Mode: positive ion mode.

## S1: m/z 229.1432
67.054 12 C5H7+
81.070 68 C6H9+
95.085 11 C7H11+
107.085 23 C8H11+
109.065 8 C7H9O+
109.101 11 C8H13+
123.117 100 C9H15+
133.101 8 C10H13+ (loss of C2H8O4)
151.112 40 C10H15O+ (loss of C2H6O3)
Result: Likely formula C12H20O4 ([M+H]+, ion C12H21O4+). Observed at 331 s.

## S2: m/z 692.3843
55.054 21 C4H7+
67.054 39 C5H7+
69.033 27 C4H5O+
69.070 21 C5H9+
79.054 41 C6H7+
81.070 100 C6H9+
85.028 88 C4H5O2+
91.054 68 C7H7+
93.070 100 C7H9+
95.085 51 C7H11+
97.028 34 C5H5O2+
105.070 73 C8H9+
107.085 43 C8H11+
109.101 21 C8H13+
119.085 65 C9H11+
121.101 40 C9H13+
131.085 30 C10H11+
133.101 28 C10H13+
143.085 11 C11H11+
145.101 34 C11H13+
157.101 12 C12H13+
159.117 23 C12H15+
Result: Likely formula C33H54O14 ([M+NH4]+, ion C33H58NO14+). Observed at 306 s.

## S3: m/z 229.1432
67.054 4
81.070 23
93.070 5
107.085 11 C8H11+
109.101 5 C8H13+
123.117 100 C9H15+
133.101 7 C10H13+ (loss of C2H8O4)
151.112 63 C10H15O+ (loss of C2H6O3)
183.138 10
Result: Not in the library, but it fragments like Piliformic-acid (CCCCCC=C(C(=O)O)C(C)C(=O)O) offset by +14.0157 = +CH2. Formula C12H20O4, [M+H]+. Reads as one more CH2 (methylated form or homolog). The link is tentative. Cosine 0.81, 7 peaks. Observed at 330 s.

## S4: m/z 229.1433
55.935 5
59.050 4 C3H7O+
67.054 19 C5H7+
67.077 4
81.070 74 C6H9+
93.070 8 C7H9+
95.085 7 C7H11+
105.071 4
107.086 21 C8H11+
109.065 7 C7H9O+
109.101 9 C8H13+
123.117 100 C9H15+
133.101 7 C10H13+ (loss of C2H8O4)
151.112 41 C10H15O+ (loss of C2H6O3)
159.080 6 C11H11O+ (loss of CH10O3)
170.109 8
171.080 8
173.096 6
187.112 6
201.126 5
211.112 8
218.146 16
Result: Likely formula C12H20O4 ([M+H]+, ion C12H21O4+). Observed at 332 s.

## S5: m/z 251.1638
83.085 9 C6H11+
97.028 13 C5H5O2+
107.086 4 C8H11+
111.044 11 C6H7O2+
121.101 4 C9H13+
123.080 4 C8H11O+
123.117 14 C9H15+
145.101 12 C11H13+
163.148 13 C12H19+ (loss of C3H4O3)
165.091 17 C10H13O2+ (loss of C5H10O)
173.133 6 C13H17+ (loss of C2H6O3)
179.106 5 C11H15O2+ (loss of C4H8O)
187.148 34 C14H19+ (loss of CH2O2 + H2O)
191.106 4 C12H15O2+ (loss of C3H8O)
191.141 5
205.159 27 C14H21O+ (loss of CH2O2)
215.143 12 C15H19O+ (loss of 2 H2O)
220.024 6
221.153 100 C14H21O2+ (loss of CH2O)
233.153 67 C15H21O2+ (loss of H2O)
251.163 73 C15H23O3+ precursor
Result: Likely formula C15H22O3 ([M+H]+, ion C15H23O3+). Observed at 326 s.

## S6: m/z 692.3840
81.070 80 C6H9+
85.028 100 C4H5O2+
93.070 64 C7H9+
95.085 51 C7H11+
97.029 27 C5H5O2+
105.070 26 C8H9+
107.085 41 C8H11+
109.101 44 C8H13+
119.085 41 C9H11+
121.101 92 C9H13+
123.117 21 C9H15+
127.039 45 C6H7O3+
133.101 28 C10H13+
135.117 13 C10H15+
145.049 58 C6H9O4+
145.101 23 C11H13+
147.117 31 C11H15+
149.133 40 C11H17+
159.117 23 C12H15+
161.132 42 C12H17+
189.164 32 C14H21+
255.211 38 C19H27+
Result: Likely formula C33H54O14 ([M+NH4]+, ion C33H58NO14+). Observed at 306 s.

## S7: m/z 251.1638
83.085 10 C6H11+
95.085 7 C7H11+
97.028 39 C5H5O2+
107.085 21 C8H11+
109.101 7 C8H13+
111.044 23 C6H7O2+
121.101 8 C9H13+
123.117 33 C9H15+
145.102 31 C11H13+
159.116 8 C12H15+ (loss of C3H8O3)
163.148 20 C12H19+ (loss of C3H4O3)
165.091 60 C10H13O2+ (loss of C5H10O)
172.124 7
173.132 7 C13H17+ (loss of C2H6O3)
179.107 9 C11H15O2+ (loss of C4H8O)
187.148 48 C14H19+ (loss of CH2O2 + H2O)
191.107 18 C12H15O2+ (loss of C3H8O)
205.159 11 C14H21O+ (loss of CH2O2)
220.029 7
221.154 100 C14H21O2+ (loss of CH2O)
233.153 29 C15H21O2+ (loss of H2O)
251.164 11 C15H23O3+ precursor
Result: Ion formula C15H23O3+; adduct and structure open. Observed at 327 s.

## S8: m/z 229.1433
53.039 6 C4H5+
55.055 7 C4H7+
59.049 5 C3H7O+
67.054 19 C5H7+
69.070 4 C5H9+
79.054 9 C6H7+
81.033 7 C5H5O+
81.070 100 C6H9+
93.070 4 C7H9+
95.085 11 C7H11+
105.070 6 C8H9+
107.085 12 C8H11+
109.065 6 C7H9O+
109.101 4 C8H13+
123.117 21 C9H15+
Result: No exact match. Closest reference: Jasmonic acid, CCC=CCC1C(=O)CCC1CC(=O)O ([M+H]+ 211.1329), shifted by +18.0106 (+H2O). Ion formula C12H21O4+. The link is tentative. Observed at 329 s.

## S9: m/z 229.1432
67.054 5
81.070 23
95.085 6 C7H11+
107.085 11 C8H11+
109.101 6 C8H13+
123.117 100 C9H15+
133.101 6 C10H13+ (loss of C2H8O4)
151.112 66 C10H15O+ (loss of C2H6O3)
183.138 12
Result: Level 3: related to the [M+H]+ ion of Piliformic-acid, CCCCCC=C(C(=O)O)C(C)C(=O)O, with +CH2 (+14.0157 Da). Formula C12H20O4, [M+H]+. Probably one more CH2 (methylated form or homolog); the site is not known. The formula is firmer than the structure. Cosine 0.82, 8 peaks. Observed at 326 s.

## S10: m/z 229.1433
53.039 9 C4H5+
55.055 8 C4H7+
67.054 25 C5H7+
79.054 12 C6H7+
81.070 100 C6H9+
93.070 5 C7H9+
95.049 8 C6H7O+
95.085 14 C7H11+
105.070 9 C8H9+
107.085 10 C8H11+
109.065 4 C7H9O+
123.116 17 C9H15+
Result: Likely formula C12H20O4 ([M+H]+, ion C12H21O4+). Observed at 332 s.

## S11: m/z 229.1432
53.039 7 C4H5+
55.054 7 C4H7+
59.049 5 C3H7O+
67.054 23 C5H7+
69.070 4 C5H9+
79.054 11 C6H7+
81.034 6 C5H5O+
81.070 100 C6H9+
93.070 4 C7H9+
95.049 4 C6H7O+
95.085 12 C7H11+
105.070 6 C8H9+
107.086 10 C8H11+
109.065 7 C7H9O+
109.101 6 C8H13+
123.117 19 C9H15+
Result: Level 3: related to the [M+H]+ ion of Jasmonic acid, CCC=CCC1C(=O)CCC1CC(=O)O, with +H2O (+18.0106 Da). That gives C12H21O4+. The formula is firmer than the structure. Observed at 326 s.

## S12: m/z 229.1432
67.054 4
81.070 22
95.085 5 C7H11+
107.085 12 C8H11+
109.101 5 C8H13+
123.117 100 C9H15+
133.101 6 C10H13+ (loss of C2H8O4)
151.112 65 C10H15O+ (loss of C2H6O3)
183.138 10
Result: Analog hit: Piliformic-acid | CCCCCC=C(C(=O)O)C(C)C(=O)O | [M+H]+ | delta +14.0157 | +CH2. That gives C12H20O4 ([M+H]+). Probably one more CH2 (methylated form or homolog); the site is not known. The scaffold is a hypothesis. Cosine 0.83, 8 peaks. Observed at 328 s.

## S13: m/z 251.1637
107.086 5 C8H11+
109.101 5 C8H13+
121.101 8 C9H13+
131.086 11 C10H11+
133.101 5 C10H13+
135.080 8 C9H11O+
147.117 7 C11H15+
149.096 5 C10H13O+
173.132 100 C13H17+ (loss of C2H6O3)
177.091 8 C11H13O2+ (loss of C4H10O)
187.148 13 C14H19+ (loss of CH2O2 + H2O)
189.128 8 C13H17O+ (loss of C2H6O2)
191.143 15 C13H19O+ (loss of C2H4O2)
233.154 8 C15H21O2+ (loss of H2O)
Result: Ion formula C15H23O3+; adduct and structure open. Observed at 344 s.

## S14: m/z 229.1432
67.054 5 C5H7+
81.070 24 C6H9+
93.070 5 C7H9+
95.086 5 C7H11+
107.085 11 C8H11+
109.101 6 C8H13+
123.117 100 C9H15+
133.101 6 C10H13+ (loss of C2H8O4)
151.112 64 C10H15O+ (loss of C2H6O3)
183.138 10 C11H19O2+ (loss of CH2O2)
Result: Likely formula C12H20O4 ([M+H]+, ion C12H21O4+). Observed at 329 s.

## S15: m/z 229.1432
53.039 7 C4H5+
55.055 6 C4H7+
59.049 5 C3H7O+
67.054 21 C5H7+
79.054 10 C6H7+
81.034 6 C5H5O+
81.070 100 C6H9+
93.070 5 C7H9+
95.086 11 C7H11+
105.070 5 C8H9+
107.085 10 C8H11+
109.065 6 C7H9O+
109.101 5 C8H13+
123.117 19 C9H15+
Result: Level 3: related to the [M+H]+ ion of Jasmonic acid, CCC=CCC1C(=O)CCC1CC(=O)O, with +H2O (+18.0106 Da). Ion formula C12H21O4+. The scaffold is a hypothesis. Observed at 327 s.

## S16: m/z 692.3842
67.054 23 C5H7+
69.034 24 C4H5O+
69.070 23 C5H9+
81.070 100 C6H9+
85.029 93 C4H5O2+
93.070 70 C7H9+
95.086 60 C7H11+
97.028 34 C5H5O2+
105.070 41 C8H9+
107.085 47 C8H11+
109.101 24 C8H13+
119.085 68 C9H11+
121.101 74 C9H13+
133.102 24 C10H13+
135.117 11 C10H15+
145.101 34 C11H13+
147.117 20 C11H15+
149.133 14 C11H17+
159.117 29 C12H15+
161.133 26 C12H17+
189.163 12 C14H21+
220.032 11
Result: Likely formula C33H54O14 ([M+NH4]+, ion C33H58NO14+). Observed at 306 s.

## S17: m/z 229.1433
53.039 7 C4H5+
55.054 6 C4H7+
59.049 4 C3H7O+
67.054 22 C5H7+
69.070 4 C5H9+
79.054 11 C6H7+
81.033 5 C5H5O+
81.070 100 C6H9+
93.070 4 C7H9+
95.086 9 C7H11+
105.070 6 C8H9+
107.086 10 C8H11+
109.065 7 C7H9O+
123.117 19 C9H15+
Result: Ion formula C12H21O4+; adduct and structure open. Observed at 331 s.

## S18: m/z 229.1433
67.054 13 C5H7+
81.033 4 C5H5O+
81.070 67 C6H9+
93.070 7 C7H9+
95.085 11 C7H11+
107.086 20 C8H11+
109.065 7 C7H9O+
109.101 10 C8H13+
123.117 100 C9H15+
133.101 10 C10H13+ (loss of C2H8O4)
151.112 45 C10H15O+ (loss of C2H6O3)
Result: Likely formula C12H20O4 ([M+H]+, ion C12H21O4+). Observed at 330 s.

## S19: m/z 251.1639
135.080 7 C9H11O+
173.132 100 C13H17+ (loss of C2H6O3)
177.090 15 C11H13O2+ (loss of C4H10O)
187.148 15 C14H19+ (loss of CH2O2 + H2O)
189.126 6 C13H17O+ (loss of C2H6O2)
191.143 15 C13H19O+ (loss of C2H4O2)
215.142 6 C15H19O+ (loss of 2 H2O)
233.153 34 C15H21O2+ (loss of H2O)
251.164 34 C15H23O3+ precursor
Result: Ion formula C15H23O3+; adduct and structure open. Observed at 344 s.

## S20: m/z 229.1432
67.054 4 C5H7+
81.070 26 C6H9+
107.085 8 C8H11+
123.117 100 C9H15+
133.101 7 C10H13+ (loss of C2H8O4)
151.112 63 C10H15O+ (loss of C2H6O3)
183.138 9 C11H19O2+ (loss of CH2O2)
Result: Likely formula C12H20O4 ([M+H]+, ion C12H21O4+). Observed at 332 s.

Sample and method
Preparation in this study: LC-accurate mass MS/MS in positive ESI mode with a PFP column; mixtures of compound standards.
This injection: method: positive ESI, PFP column; material: mixture of reference compounds (metabolites and exposome chemicals); run type: standard
Data set: 2022 CASMI Contest - Raw Data
Tags: CASMI Metabolomics
